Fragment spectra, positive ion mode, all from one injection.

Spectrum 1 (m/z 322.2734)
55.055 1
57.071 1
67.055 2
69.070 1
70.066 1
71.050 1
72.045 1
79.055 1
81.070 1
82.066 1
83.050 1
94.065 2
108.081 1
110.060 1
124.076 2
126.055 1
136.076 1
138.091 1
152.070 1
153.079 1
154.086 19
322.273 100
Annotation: Composition C20H36NO2+; not identified further. Confidence 0.97. Energy setting: 27.5.
Fragment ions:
  m/z 67.055 C5H7+
  m/z 71.050 C4H7O+
  m/z 72.045 C3H6NO+
  m/z 81.070 C6H9+
  m/z 94.065 C6H8N+
  m/z 108.081 C7H10N+
  m/z 110.060 C6H8NO+
  m/z 124.076 C7H10NO+
  m/z 126.055 C6H8NO2+
  m/z 136.076 C8H10NO+
  m/z 138.091 C8H12NO+
  m/z 152.070 C8H10NO2+
  m/z 154.086 C8H12NO2+
  m/z 322.273 C20H36NO2+ precursor

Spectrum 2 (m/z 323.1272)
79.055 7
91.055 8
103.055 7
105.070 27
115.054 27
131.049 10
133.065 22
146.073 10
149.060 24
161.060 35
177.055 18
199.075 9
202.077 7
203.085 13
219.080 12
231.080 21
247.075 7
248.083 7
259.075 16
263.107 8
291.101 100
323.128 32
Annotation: Composition C20H19O4+; not identified further. Confidence 0.97. Energy setting: 27.5.
Fragment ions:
  m/z 79.055 C6H7+
  m/z 91.055 C7H7+
  m/z 103.055 C8H7+
  m/z 105.070 C8H9+
  m/z 115.054 C9H7+
  m/z 131.049 C9H7O+
  m/z 133.065 C9H9O+
  m/z 149.060 C9H9O2+
  m/z 161.060 C10H9O2+
  m/z 177.055 C10H9O3+
  m/z 199.075 C13H11O2+
  m/z 203.085 C16H11+
  m/z 219.080 C16H11O+
  m/z 231.080 C17H11O+ loss of C3H8O3
  m/z 247.075 C17H11O2+ loss of C3H8O2
  m/z 259.075 C18H11O2+ loss of C2H8O2
  m/z 263.107 C18H15O2+ loss of C2H4O2
  m/z 291.101 C19H15O3+ loss of CH4O
  m/z 323.128 C20H19O4+ precursor

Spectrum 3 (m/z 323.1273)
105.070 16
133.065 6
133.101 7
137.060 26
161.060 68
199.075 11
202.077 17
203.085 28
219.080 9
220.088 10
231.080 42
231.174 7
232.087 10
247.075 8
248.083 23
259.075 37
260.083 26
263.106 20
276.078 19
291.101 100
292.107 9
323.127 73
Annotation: Composition C20H19O4+; not identified further. Confidence 1.00. Energy setting: 27.5.
Fragment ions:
  m/z 105.070 C8H9+
  m/z 133.065 C9H9O+
  m/z 133.101 C10H13+
  m/z 137.060 C8H9O2+
  m/z 161.060 C10H9O2+
  m/z 199.075 C13H11O2+
  m/z 202.077 C16H10+•
  m/z 203.085 C16H11+
  m/z 219.080 C16H11O+
  m/z 231.080 C17H11O+ loss of C3H8O3
  m/z 247.075 C17H11O2+ loss of C3H8O2
  m/z 248.083 C17H12O2+•
  m/z 259.075 C18H11O2+ loss of C2H8O2
  m/z 260.083 C18H12O2+•
  m/z 263.106 C18H15O2+ loss of C2H4O2
  m/z 276.078 C18H12O3+•
  m/z 291.101 C19H15O3+ loss of CH4O
  m/z 323.127 C20H19O4+ precursor

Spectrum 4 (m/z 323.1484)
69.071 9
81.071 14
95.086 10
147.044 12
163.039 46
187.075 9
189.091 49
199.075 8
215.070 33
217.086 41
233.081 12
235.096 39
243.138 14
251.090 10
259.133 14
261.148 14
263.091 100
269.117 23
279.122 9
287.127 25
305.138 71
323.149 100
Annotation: Composition C17H23O6+; not identified further. Confidence 0.99. Energy setting: 27.5.
Fragment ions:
  m/z 69.071 C5H9+
  m/z 81.071 C6H9+
  m/z 95.086 C7H11+
  m/z 147.044 C9H7O2+
  m/z 163.039 C9H7O3+
  m/z 187.075 C12H11O2+
  m/z 189.091 C12H13O2+
  m/z 217.086 C13H13O3+
  m/z 233.081 C13H13O4+ loss of C4H10O2
  m/z 235.096 C13H15O4+ loss of C4H8O2
  m/z 243.138 C16H19O2+ loss of CH4O4
  m/z 259.133 C16H19O3+ loss of CH2O2 + H2O
  m/z 261.148 C16H21O3+ loss of CH2O3
  m/z 263.091 C14H15O5+ loss of C3H8O
  m/z 269.117 C17H17O3+ loss of 3 H2O
  m/z 279.122 C15H19O5+ loss of C2H4O
  m/z 287.127 C17H19O4+ loss of 2 H2O
  m/z 305.138 C17H21O5+ loss of H2O
  m/z 323.149 C17H23O6+ precursor

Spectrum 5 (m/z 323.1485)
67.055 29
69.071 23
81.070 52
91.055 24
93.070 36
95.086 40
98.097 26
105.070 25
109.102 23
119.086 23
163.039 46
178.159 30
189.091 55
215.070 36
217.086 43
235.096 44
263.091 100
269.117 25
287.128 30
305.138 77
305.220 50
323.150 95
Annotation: Composition C17H23O6+; not identified further. Confidence 0.99. Energy setting: 27.5.
Fragment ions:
  m/z 67.055 C5H7+
  m/z 69.071 C5H9+
  m/z 81.070 C6H9+
  m/z 91.055 C7H7+
  m/z 93.070 C7H9+
  m/z 95.086 C7H11+
  m/z 105.070 C8H9+
  m/z 109.102 C8H13+
  m/z 119.086 C9H11+
  m/z 163.039 C9H7O3+
  m/z 189.091 C12H13O2+
  m/z 217.086 C13H13O3+
  m/z 235.096 C13H15O4+ loss of C4H8O2
  m/z 263.091 C14H15O5+ loss of C3H8O
  m/z 269.117 C17H17O3+ loss of 3 H2O
  m/z 287.128 C17H19O4+ loss of 2 H2O
  m/z 305.138 C17H21O5+ loss of H2O
  m/z 323.150 C17H23O6+ precursor

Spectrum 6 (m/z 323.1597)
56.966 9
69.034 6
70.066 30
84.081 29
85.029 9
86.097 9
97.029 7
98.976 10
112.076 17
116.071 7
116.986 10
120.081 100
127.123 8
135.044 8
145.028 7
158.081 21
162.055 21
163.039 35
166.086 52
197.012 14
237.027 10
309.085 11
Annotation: Ion C16H23N2O5+, likely [M+H]+ of C16H22N2O5; structure open. Class: Carboxylic acids and derivatives. Confidence 0.92. Energy setting: 27.5.
Fragment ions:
  m/z 69.034 C4H5O+
  m/z 70.066 C4H8N+
  m/z 84.081 C5H10N+
  m/z 85.029 C4H5O2+
  m/z 86.097 C5H12N+
  m/z 97.029 C5H5O2+
  m/z 112.076 C6H10NO+
  m/z 116.071 C5H10NO2+
  m/z 120.081 C8H10N+
  m/z 127.123 C7H15N2+
  m/z 135.044 C8H7O2+
  m/z 145.028 C9H5O2+
  m/z 158.081 C7H12NO3+
  m/z 162.055 C9H8NO2+
  m/z 163.039 C9H7O3+
  m/z 166.086 C9H12NO2+

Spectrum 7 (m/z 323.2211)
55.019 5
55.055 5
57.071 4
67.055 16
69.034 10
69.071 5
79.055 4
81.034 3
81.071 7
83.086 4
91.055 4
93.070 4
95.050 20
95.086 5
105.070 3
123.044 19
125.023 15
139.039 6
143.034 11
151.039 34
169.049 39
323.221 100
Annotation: Composition C19H31O4+; not identified further. Confidence 0.90. Energy setting: 27.5.
Fragment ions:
  m/z 55.019 C3H3O+
  m/z 55.055 C4H7+
  m/z 57.071 C4H9+
  m/z 67.055 C5H7+
  m/z 69.034 C4H5O+
  m/z 69.071 C5H9+
  m/z 79.055 C6H7+
  m/z 81.034 C5H5O+
  m/z 81.071 C6H9+
  m/z 83.086 C6H11+
  m/z 91.055 C7H7+
  m/z 93.070 C7H9+
  m/z 95.050 C6H7O+
  m/z 95.086 C7H11+
  m/z 105.070 C8H9+
  m/z 123.044 C7H7O2+
  m/z 125.023 C6H5O3+
  m/z 139.039 C7H7O3+
  m/z 143.034 C6H7O4+
  m/z 151.039 C8H7O3+
  m/z 169.049 C8H9O4+
  m/z 323.221 C19H31O4+ precursor

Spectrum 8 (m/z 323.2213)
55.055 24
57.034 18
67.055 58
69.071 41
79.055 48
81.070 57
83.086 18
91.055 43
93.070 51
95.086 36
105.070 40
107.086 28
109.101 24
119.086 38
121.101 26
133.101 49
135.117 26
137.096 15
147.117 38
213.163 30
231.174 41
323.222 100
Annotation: Composition C19H31O4+; not identified further. Confidence 1.00. Energy setting: 27.5.
Fragment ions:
  m/z 55.055 C4H7+
  m/z 57.034 C3H5O+
  m/z 67.055 C5H7+
  m/z 69.071 C5H9+
  m/z 79.055 C6H7+
  m/z 81.070 C6H9+
  m/z 83.086 C6H11+
  m/z 91.055 C7H7+
  m/z 93.070 C7H9+
  m/z 95.086 C7H11+
  m/z 105.070 C8H9+
  m/z 107.086 C8H11+
  m/z 109.101 C8H13+
  m/z 119.086 C9H11+
  m/z 121.101 C9H13+
  m/z 133.101 C10H13+
  m/z 135.117 C10H15+
  m/z 137.096 C9H13O+
  m/z 147.117 C11H15+
  m/z 213.163 C16H21+
  m/z 231.174 C16H23O+ loss of C3H8O3
  m/z 323.222 C19H31O4+ precursor

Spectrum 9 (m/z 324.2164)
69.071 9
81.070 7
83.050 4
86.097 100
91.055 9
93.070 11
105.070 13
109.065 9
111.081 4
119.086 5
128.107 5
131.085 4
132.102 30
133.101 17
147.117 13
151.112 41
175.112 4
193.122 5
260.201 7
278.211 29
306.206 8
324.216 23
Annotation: Level 2: JA-L-Ile | C18H29NO4 | [M+H]+ | CCC=CCC1C(=O)CCC1CC(=O)NC(C(=O)O)C(C)CC A positional isomer or stereoisomer could give the same spectrum. Belongs to Organic acids and derivatives / Carboxylic acids and derivatives. Energy setting: 27.5.
Fragment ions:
  m/z 69.071 C5H9+
  m/z 81.070 C6H9+
  m/z 83.050 C5H7O+
  m/z 86.097 C5H12N+
  m/z 91.055 C7H7+
  m/z 93.070 C7H9+
  m/z 105.070 C8H9+
  m/z 109.065 C7H9O+
  m/z 111.081 C7H11O+
  m/z 119.086 C9H11+
  m/z 128.107 C7H14NO+
  m/z 131.085 C10H11+
  m/z 132.102 C6H14NO2+
  m/z 133.101 C10H13+
  m/z 147.117 C11H15+
  m/z 151.112 C10H15O+
  m/z 175.112 C12H15O+
  m/z 193.122 C12H17O2+
  m/z 260.201 C17H26NO+ loss of CH2O2 + H2O
  m/z 278.211 C17H28NO2+ loss of CH2O2
  m/z 306.206 C18H28NO3+ loss of H2O
  m/z 324.216 C18H30NO4+ precursor

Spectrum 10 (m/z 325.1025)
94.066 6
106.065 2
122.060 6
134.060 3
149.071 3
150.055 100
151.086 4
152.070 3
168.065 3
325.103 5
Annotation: Composition C14H17N2O7+; not identified further. Confidence 0.99. Energy setting: 27.5.
Fragment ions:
  m/z 94.066 C6H8N+
  m/z 122.060 C7H8NO+
  m/z 150.055 C8H8NO2+
  m/z 325.103 C14H17N2O7+ precursor

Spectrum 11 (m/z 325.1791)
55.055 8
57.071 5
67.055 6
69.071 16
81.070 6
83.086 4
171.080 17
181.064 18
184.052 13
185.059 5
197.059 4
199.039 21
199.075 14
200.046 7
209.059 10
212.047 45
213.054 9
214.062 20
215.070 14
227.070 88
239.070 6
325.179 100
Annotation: Ion formula probably C21H25O3+. Confidence 0.78. Energy setting: 27.5.
Fragment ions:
  m/z 55.055 C4H7+
  m/z 57.071 C4H9+
  m/z 67.055 C5H7+
  m/z 69.071 C5H9+
  m/z 81.070 C6H9+
  m/z 83.086 C6H11+
  m/z 171.080 C12H11O+
  m/z 181.064 C13H9O+
  m/z 184.052 C12H8O2+•
  m/z 185.059 C12H9O2+
  m/z 197.059 C13H9O2+
  m/z 199.039 C12H7O3+
  m/z 199.075 C13H11O2+
  m/z 209.059 C14H9O2+
  m/z 212.047 C13H8O3+•
  m/z 213.054 C13H9O3+
  m/z 214.062 C13H10O3+•
  m/z 215.070 C13H11O3+
  m/z 227.070 C14H11O3+ loss of C7H14
  m/z 239.070 C15H11O3+ loss of C6H14
  m/z 325.179 C21H25O3+ precursor

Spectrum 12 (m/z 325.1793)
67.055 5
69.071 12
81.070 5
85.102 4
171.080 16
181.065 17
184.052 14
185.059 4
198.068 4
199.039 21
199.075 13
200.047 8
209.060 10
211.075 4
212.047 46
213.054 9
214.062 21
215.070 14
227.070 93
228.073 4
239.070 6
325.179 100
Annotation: Ion formula probably C21H25O3+. Confidence 0.78. Energy setting: 27.5.
Fragment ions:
  m/z 67.055 C5H7+
  m/z 69.071 C5H9+
  m/z 81.070 C6H9+
  m/z 85.102 C6H13+
  m/z 171.080 C12H11O+
  m/z 181.065 C13H9O+
  m/z 184.052 C12H8O2+•
  m/z 185.059 C12H9O2+
  m/z 199.039 C12H7O3+
  m/z 199.075 C13H11O2+
  m/z 209.060 C14H9O2+
  m/z 211.075 C14H11O2+
  m/z 212.047 C13H8O3+•
  m/z 213.054 C13H9O3+
  m/z 214.062 C13H10O3+•
  m/z 215.070 C13H11O3+
  m/z 227.070 C14H11O3+ loss of C7H14
  m/z 239.070 C15H11O3+ loss of C6H14
  m/z 325.179 C21H25O3+ precursor

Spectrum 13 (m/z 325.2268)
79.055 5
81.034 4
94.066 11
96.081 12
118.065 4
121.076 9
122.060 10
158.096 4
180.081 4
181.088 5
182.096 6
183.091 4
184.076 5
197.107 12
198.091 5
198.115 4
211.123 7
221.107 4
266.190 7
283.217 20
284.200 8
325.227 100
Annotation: The ion is best explained as C21H29N2O+. Energy setting: 27.5.
Fragment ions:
  m/z 79.055 C6H7+
  m/z 81.034 C5H5O+
  m/z 94.066 C6H8N+
  m/z 96.081 C6H10N+
  m/z 118.065 C8H8N+
  m/z 121.076 C7H9N2+
  m/z 122.060 C7H8NO+
  m/z 158.096 C11H12N+
  m/z 180.081 C13H10N+
  m/z 181.088 C13H11N+•
  m/z 182.096 C13H12N+
  m/z 183.091 C12H11N2+
  m/z 184.076 C12H10NO+
  m/z 197.107 C13H13N2+
  m/z 198.091 C13H12NO+
  m/z 198.115 C13H14N2+•
  m/z 211.123 C14H15N2+
  m/z 266.190 C19H24N+ loss of C2H5NO
  m/z 283.217 C19H27N2+ loss of C2H2O
  m/z 325.227 C21H29N2O+ precursor

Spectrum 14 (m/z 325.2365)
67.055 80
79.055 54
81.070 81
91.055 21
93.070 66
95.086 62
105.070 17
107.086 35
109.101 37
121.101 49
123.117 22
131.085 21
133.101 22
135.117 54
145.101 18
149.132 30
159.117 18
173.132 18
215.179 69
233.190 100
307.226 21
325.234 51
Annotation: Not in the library, but it fragments like MG 18:3 offset by -28.0313 = -C2H4. Ion C19H33O4+, neutral C19H32O4. Probably C2H4 fewer (chain two carbons shorter); the site is not known. The scaffold is a hypothesis. Energy setting: 27.5.
Fragment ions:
  m/z 67.055 C5H7+
  m/z 79.055 C6H7+
  m/z 81.070 C6H9+
  m/z 91.055 C7H7+
  m/z 93.070 C7H9+
  m/z 95.086 C7H11+
  m/z 105.070 C8H9+
  m/z 107.086 C8H11+
  m/z 109.101 C8H13+
  m/z 121.101 C9H13+
  m/z 123.117 C9H15+
  m/z 131.085 C10H11+
  m/z 133.101 C10H13+
  m/z 135.117 C10H15+
  m/z 145.101 C11H13+
  m/z 149.132 C11H17+
  m/z 159.117 C12H15+
  m/z 173.132 C13H17+
  m/z 215.179 C16H23+
  m/z 233.190 C16H25O+ loss of C3H8O3
  m/z 325.234 C19H33O4+ precursor

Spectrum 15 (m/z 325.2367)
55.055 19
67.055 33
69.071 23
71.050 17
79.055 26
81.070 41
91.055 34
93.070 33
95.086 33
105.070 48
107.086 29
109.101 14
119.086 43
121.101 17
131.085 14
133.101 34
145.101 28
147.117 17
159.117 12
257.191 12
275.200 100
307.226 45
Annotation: Composition C19H33O4+; not identified further. Confidence 1.00. Energy setting: 27.5.
Fragment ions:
  m/z 55.055 C4H7+
  m/z 67.055 C5H7+
  m/z 69.071 C5H9+
  m/z 71.050 C4H7O+
  m/z 79.055 C6H7+
  m/z 81.070 C6H9+
  m/z 91.055 C7H7+
  m/z 93.070 C7H9+
  m/z 95.086 C7H11+
  m/z 105.070 C8H9+
  m/z 107.086 C8H11+
  m/z 109.101 C8H13+
  m/z 119.086 C9H11+
  m/z 121.101 C9H13+
  m/z 131.085 C10H11+
  m/z 133.101 C10H13+
  m/z 145.101 C11H13+
  m/z 147.117 C11H15+
  m/z 159.117 C12H15+
  m/z 257.191 C18H25O+ loss of CH8O3
  m/z 275.200 C18H27O2+ loss of CH6O2
  m/z 307.226 C19H31O3+ loss of H2O

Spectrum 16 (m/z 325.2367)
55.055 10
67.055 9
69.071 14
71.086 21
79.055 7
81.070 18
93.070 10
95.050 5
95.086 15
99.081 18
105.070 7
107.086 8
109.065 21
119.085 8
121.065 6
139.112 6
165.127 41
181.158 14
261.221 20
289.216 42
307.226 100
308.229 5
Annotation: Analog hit: FA 18:2;O | [M+H]+ | delta +27.9949 | +CO. Formula C19H32O4, [M+H]+. The link is tentative. Energy setting: 27.5.
Fragment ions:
  m/z 55.055 C4H7+
  m/z 67.055 C5H7+
  m/z 69.071 C5H9+
  m/z 71.086 C5H11+
  m/z 79.055 C6H7+
  m/z 81.070 C6H9+
  m/z 93.070 C7H9+
  m/z 95.050 C6H7O+
  m/z 95.086 C7H11+
  m/z 99.081 C6H11O+
  m/z 105.070 C8H9+
  m/z 107.086 C8H11+
  m/z 109.065 C7H9O+
  m/z 119.085 C9H11+
  m/z 121.065 C8H9O+
  m/z 165.127 C11H17O+
  m/z 181.158 C12H21O+
  m/z 261.221 C18H29O+ loss of CH2O2 + H2O
  m/z 289.216 C19H29O2+ loss of 2 H2O
  m/z 307.226 C19H31O3+ loss of H2O

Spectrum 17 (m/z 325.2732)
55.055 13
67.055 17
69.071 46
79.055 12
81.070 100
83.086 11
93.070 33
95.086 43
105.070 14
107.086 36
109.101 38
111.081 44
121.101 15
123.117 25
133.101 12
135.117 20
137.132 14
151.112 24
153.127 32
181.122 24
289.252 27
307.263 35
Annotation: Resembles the [M+H]+ spectrum of FA 18:2;O (m/z 297.2424); the precursor differs by +C2H4. Likely C20H36O3, observed as [M+H]+. Likely change: C2H4 more (chain two carbons longer, or two methyls). The scaffold is a hypothesis. Energy setting: 27.5.
Fragment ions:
  m/z 55.055 C4H7+
  m/z 67.055 C5H7+
  m/z 69.071 C5H9+
  m/z 79.055 C6H7+
  m/z 81.070 C6H9+
  m/z 83.086 C6H11+
  m/z 93.070 C7H9+
  m/z 95.086 C7H11+
  m/z 105.070 C8H9+
  m/z 107.086 C8H11+
  m/z 109.101 C8H13+
  m/z 111.081 C7H11O+
  m/z 121.101 C9H13+
  m/z 123.117 C9H15+
  m/z 133.101 C10H13+
  m/z 135.117 C10H15+
  m/z 137.132 C10H17+
  m/z 153.127 C10H17O+
  m/z 289.252 C20H33O+ loss of 2 H2O
  m/z 307.263 C20H35O2+ loss of H2O

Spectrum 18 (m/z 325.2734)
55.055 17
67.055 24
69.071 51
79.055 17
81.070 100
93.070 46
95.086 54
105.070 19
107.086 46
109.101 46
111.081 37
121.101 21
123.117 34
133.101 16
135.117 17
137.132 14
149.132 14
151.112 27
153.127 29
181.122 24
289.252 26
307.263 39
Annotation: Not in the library, but it fragments like FA 18:2;O offset by +28.0313 = +C2H4. Likely C20H36O3, observed as [M+H]+. Suggests C2H4 more (chain two carbons longer, or two methyls). The formula is firmer than the structure. Energy setting: 27.5.
Fragment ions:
  m/z 55.055 C4H7+
  m/z 67.055 C5H7+
  m/z 69.071 C5H9+
  m/z 79.055 C6H7+
  m/z 81.070 C6H9+
  m/z 93.070 C7H9+
  m/z 95.086 C7H11+
  m/z 105.070 C8H9+
  m/z 107.086 C8H11+
  m/z 109.101 C8H13+
  m/z 111.081 C7H11O+
  m/z 121.101 C9H13+
  m/z 123.117 C9H15+
  m/z 133.101 C10H13+
  m/z 135.117 C10H15+
  m/z 137.132 C10H17+
  m/z 149.132 C11H17+
  m/z 153.127 C10H17O+
  m/z 289.252 C20H33O+ loss of 2 H2O
  m/z 307.263 C20H35O2+ loss of H2O

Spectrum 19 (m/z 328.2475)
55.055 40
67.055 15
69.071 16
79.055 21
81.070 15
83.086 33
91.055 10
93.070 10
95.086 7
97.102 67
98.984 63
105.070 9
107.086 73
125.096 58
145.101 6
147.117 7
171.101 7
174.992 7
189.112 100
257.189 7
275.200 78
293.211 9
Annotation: Composition C18H34NO4+; not identified further. Confidence 0.93. Energy setting: 27.5.
Fragment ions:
  m/z 55.055 C4H7+
  m/z 67.055 C5H7+
  m/z 69.071 C5H9+
  m/z 79.055 C6H7+
  m/z 81.070 C6H9+
  m/z 83.086 C6H11+
  m/z 91.055 C7H7+
  m/z 93.070 C7H9+
  m/z 95.086 C7H11+
  m/z 97.102 C7H13+
  m/z 105.070 C8H9+
  m/z 107.086 C8H11+
  m/z 125.096 C8H13O+
  m/z 145.101 C11H13+
  m/z 147.117 C11H15+
  m/z 171.101 C9H15O3+
  m/z 189.112 C9H17O4+
  m/z 275.200 C18H27O2+ loss of 2 H2O + NH3
  m/z 293.211 C18H29O3+ loss of H2O + NH3

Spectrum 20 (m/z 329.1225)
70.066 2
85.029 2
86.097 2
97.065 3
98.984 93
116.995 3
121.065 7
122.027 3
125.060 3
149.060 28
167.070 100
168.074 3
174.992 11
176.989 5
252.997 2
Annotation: Ion C15H21O8+, likely [M+H]+ of C15H20O8; structure open. Class: Organooxygen compounds. Confidence 1.00. Energy setting: 27.5.
Fragment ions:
  m/z 121.065 C8H9O+
  m/z 149.060 C9H9O2+
  m/z 167.070 C9H11O3+

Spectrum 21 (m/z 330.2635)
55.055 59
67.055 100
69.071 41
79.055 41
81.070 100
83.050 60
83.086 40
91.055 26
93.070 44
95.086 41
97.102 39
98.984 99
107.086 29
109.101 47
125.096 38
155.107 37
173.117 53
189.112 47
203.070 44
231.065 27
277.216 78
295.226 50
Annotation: Ion C18H36NO4+, likely [M+NH4]+ of C18H32O4; structure open. Confidence 0.96. Energy setting: 27.5.
Fragment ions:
  m/z 55.055 C4H7+
  m/z 67.055 C5H7+
  m/z 69.071 C5H9+
  m/z 79.055 C6H7+
  m/z 81.070 C6H9+
  m/z 83.050 C5H7O+
  m/z 83.086 C6H11+
  m/z 91.055 C7H7+
  m/z 93.070 C7H9+
  m/z 95.086 C7H11+
  m/z 97.102 C7H13+
  m/z 107.086 C8H11+
  m/z 109.101 C8H13+
  m/z 125.096 C8H13O+
  m/z 155.107 C9H15O2+
  m/z 173.117 C9H17O3+
  m/z 189.112 C9H17O4+
  m/z 277.216 C18H29O2+ loss of 2 H2O + NH3
  m/z 295.226 C18H31O3+ loss of H2O + NH3

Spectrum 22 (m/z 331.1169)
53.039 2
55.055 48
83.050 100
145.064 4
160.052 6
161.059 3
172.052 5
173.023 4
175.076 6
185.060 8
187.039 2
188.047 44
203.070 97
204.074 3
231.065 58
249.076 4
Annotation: Ion C18H19O6+, likely [M+H]+ of C18H18O6; structure open. Confidence 0.90. Energy setting: 27.5.
Fragment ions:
  m/z 55.055 C4H7+
  m/z 83.050 C5H7O+
  m/z 145.064 C10H9O+
  m/z 175.076 C11H11O2+
  m/z 185.060 C12H9O2+
  m/z 188.047 C11H8O3+•
  m/z 203.070 C12H11O3+
  m/z 231.065 C13H11O4+

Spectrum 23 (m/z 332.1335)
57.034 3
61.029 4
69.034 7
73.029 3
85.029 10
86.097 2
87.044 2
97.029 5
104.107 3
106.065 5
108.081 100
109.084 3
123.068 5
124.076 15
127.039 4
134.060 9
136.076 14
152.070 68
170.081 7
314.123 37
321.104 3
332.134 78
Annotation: Composition C14H22NO8+; not identified further. Class: Pyridines and derivatives. Confidence 1.00. Energy setting: 27.5.
Fragment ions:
  m/z 69.034 C4H5O+
  m/z 85.029 C4H5O2+
  m/z 97.029 C5H5O2+
  m/z 106.065 C7H8N+
  m/z 108.081 C7H10N+
  m/z 124.076 C7H10NO+
  m/z 134.060 C8H8NO+
  m/z 136.076 C8H10NO+
  m/z 152.070 C8H10NO2+
  m/z 170.081 C8H12NO3+
  m/z 314.123 C14H20NO7+ loss of H2O
  m/z 332.134 C14H22NO8+ precursor

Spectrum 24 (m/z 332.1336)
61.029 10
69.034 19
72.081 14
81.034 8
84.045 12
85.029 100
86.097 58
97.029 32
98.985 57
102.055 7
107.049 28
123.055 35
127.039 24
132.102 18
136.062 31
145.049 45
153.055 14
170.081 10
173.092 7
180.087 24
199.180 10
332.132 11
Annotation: Composition C14H22NO8+; not identified further. Confidence 1.00. Energy setting: 27.5.
Fragment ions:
  m/z 61.029 C2H5O2+
  m/z 69.034 C4H5O+
  m/z 81.034 C5H5O+
  m/z 85.029 C4H5O2+
  m/z 97.029 C5H5O2+
  m/z 107.049 C7H7O+
  m/z 127.039 C6H7O3+
  m/z 145.049 C6H9O4+
  m/z 153.055 C8H9O3+
  m/z 170.081 C8H12NO3+
  m/z 180.087 C6H14NO5+
  m/z 332.132 C14H22NO8+ precursor

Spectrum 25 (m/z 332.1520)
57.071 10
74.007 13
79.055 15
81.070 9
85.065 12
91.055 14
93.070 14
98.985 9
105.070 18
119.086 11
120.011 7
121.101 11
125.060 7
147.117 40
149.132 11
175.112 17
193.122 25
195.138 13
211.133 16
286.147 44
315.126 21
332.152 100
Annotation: Ion C15H26NO5S+, likely [M+H]+ of C15H25NO5S; structure open. Confidence 0.91. Energy setting: 27.5.
Fragment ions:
  m/z 57.071 C4H9+
  m/z 74.007 C2H4NS+
  m/z 79.055 C6H7+
  m/z 81.070 C6H9+
  m/z 85.065 C5H9O+
  m/z 91.055 C7H7+
  m/z 93.070 C7H9+
  m/z 105.070 C8H9+
  m/z 119.086 C9H11+
  m/z 120.011 C3H6NO2S+
  m/z 121.101 C9H13+
  m/z 125.060 C7H9O2+
  m/z 147.117 C11H15+
  m/z 149.132 C11H17+
  m/z 175.112 C12H15O+
  m/z 193.122 C12H17O2+
  m/z 195.138 C12H19O2+
  m/z 211.133 C12H19O3+
  m/z 286.147 C14H24NO3S+ loss of CH2O2
  m/z 315.126 C15H23O5S+ loss of NH3
  m/z 332.152 C15H26NO5S+ precursor

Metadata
Organism listed for the study: Coriandrum sativum
Mass spectrometer: Q Exactive
Data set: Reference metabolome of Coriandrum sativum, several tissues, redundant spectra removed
